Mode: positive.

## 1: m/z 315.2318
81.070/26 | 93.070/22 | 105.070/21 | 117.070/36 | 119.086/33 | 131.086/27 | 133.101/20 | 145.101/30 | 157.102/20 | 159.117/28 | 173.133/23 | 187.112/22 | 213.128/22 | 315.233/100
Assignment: Composition C21H31O2+; not identified further. RT 622 s.
Assigned peaks: 315.233 precursor; 213.128 C15H17O+; 187.112 C13H15O+; 173.133 C13H17+; 159.117 C12H15+; 157.102 C12H13+; 145.101 C11H13+; 133.101 C10H13+; 131.086 C10H11+; 119.086 C9H11+; 117.070 C9H9+; 105.070 C8H9+; 93.070 C7H9+; 81.070 C6H9+

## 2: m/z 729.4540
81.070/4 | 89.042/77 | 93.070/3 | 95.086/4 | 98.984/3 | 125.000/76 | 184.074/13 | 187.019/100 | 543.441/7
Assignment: No annotation. RT 631 s.

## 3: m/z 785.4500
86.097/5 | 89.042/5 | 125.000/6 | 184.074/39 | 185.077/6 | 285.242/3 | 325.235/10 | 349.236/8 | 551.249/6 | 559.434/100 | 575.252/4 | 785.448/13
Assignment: Unassigned. RT 624 s.

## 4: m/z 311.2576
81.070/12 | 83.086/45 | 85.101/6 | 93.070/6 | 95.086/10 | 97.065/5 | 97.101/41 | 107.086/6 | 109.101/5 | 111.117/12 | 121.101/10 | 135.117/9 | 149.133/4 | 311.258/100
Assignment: Composition C19H35O3+; not identified further. Class: Glycerolipids. RT 619 s.
Assigned peaks: 311.258 precursor; 149.133 C11H17+; 135.117 C10H15+; 121.101 C9H13+; 111.117 C8H15+; 109.101 C8H13+; 107.086 C8H11+; 97.101 C7H13+; 97.065 C6H9O+; 95.086 C7H11+; 93.070 C7H9+; 85.101 C6H13+; 83.086 C6H11+; 81.070 C6H9+

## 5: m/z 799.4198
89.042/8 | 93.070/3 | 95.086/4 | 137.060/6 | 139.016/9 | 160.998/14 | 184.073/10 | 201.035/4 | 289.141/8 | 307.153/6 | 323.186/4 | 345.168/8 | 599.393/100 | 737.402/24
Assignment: No annotation. RT 631 s.

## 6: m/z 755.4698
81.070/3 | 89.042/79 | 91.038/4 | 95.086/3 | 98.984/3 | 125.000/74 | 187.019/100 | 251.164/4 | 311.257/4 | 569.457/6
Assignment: Unassigned. RT 659 s.

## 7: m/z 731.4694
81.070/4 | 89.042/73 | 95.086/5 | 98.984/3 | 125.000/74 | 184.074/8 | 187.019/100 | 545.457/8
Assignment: No confident match or formula. RT 637 s.

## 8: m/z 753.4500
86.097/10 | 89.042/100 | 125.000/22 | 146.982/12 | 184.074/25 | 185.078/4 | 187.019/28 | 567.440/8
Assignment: Not annotated. RT 661 s.

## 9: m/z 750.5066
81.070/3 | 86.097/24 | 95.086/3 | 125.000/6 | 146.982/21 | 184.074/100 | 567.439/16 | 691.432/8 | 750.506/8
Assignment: Composition C40H74NNaO8P+; not identified further. RT 657 s.
Assigned peaks: 750.506 precursor; 691.432 C37H65NaO8P+ (loss of C3H9N); 146.982 C2H5NaO4P+; 86.097 C5H12N+

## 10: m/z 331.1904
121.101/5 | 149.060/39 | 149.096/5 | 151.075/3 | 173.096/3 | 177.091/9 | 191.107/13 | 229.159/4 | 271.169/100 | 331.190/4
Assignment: Composition C20H27O4+; not identified further. RT 623 s.
Assigned peaks: 331.190 precursor; 271.169 C18H23O2+ (loss of C2H4O2); 229.159 C16H21O+; 191.107 C12H15O2+; 177.091 C11H13O2+; 149.096 C10H13O+; 149.060 C9H9O2+; 121.101 C9H13+

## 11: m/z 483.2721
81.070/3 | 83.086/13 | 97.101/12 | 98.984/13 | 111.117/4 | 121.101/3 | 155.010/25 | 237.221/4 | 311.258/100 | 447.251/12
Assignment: Likely formula C22H43O9P ([M+H]+, ion C22H44O9P+). Class: Glycerophospholipids. RT 627 s.
Assigned peaks: 447.251 C22H40O7P+ (loss of 2 H2O); 311.258 C19H35O3+; 237.221 C16H29O+; 155.010 C3H8O5P+; 111.117 C8H15+; 98.984 H4O4P+; 97.101 C7H13+; 83.086 C6H11+

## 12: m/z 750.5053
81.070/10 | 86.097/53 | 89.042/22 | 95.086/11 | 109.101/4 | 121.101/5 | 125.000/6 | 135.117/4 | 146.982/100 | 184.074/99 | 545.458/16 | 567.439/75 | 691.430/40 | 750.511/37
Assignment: Composition C40H74NNaO8P+; not identified further. Class: Glycerophospholipids. RT 650 s.
Assigned peaks: 750.511 precursor; 691.430 C37H65NaO8P+ (loss of C3H9N); 545.458 C35H61O4+; 146.982 C2H5NaO4P+; 135.117 C10H15+; 121.101 C9H13+; 95.086 C7H11+; 86.097 C5H12N+; 81.070 C6H9+

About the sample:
Source: Pseudo-nitzschia galaxiae
MS platform: Q-Exactive
Study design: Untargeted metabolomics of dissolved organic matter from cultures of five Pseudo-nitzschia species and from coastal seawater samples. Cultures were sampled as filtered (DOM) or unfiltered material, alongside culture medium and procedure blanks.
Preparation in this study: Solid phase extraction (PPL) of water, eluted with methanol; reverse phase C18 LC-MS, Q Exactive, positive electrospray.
Material: culture dissolved organic matter
Extract: unfiltered
Project: Pseudonitzschia Metabolomes
Repository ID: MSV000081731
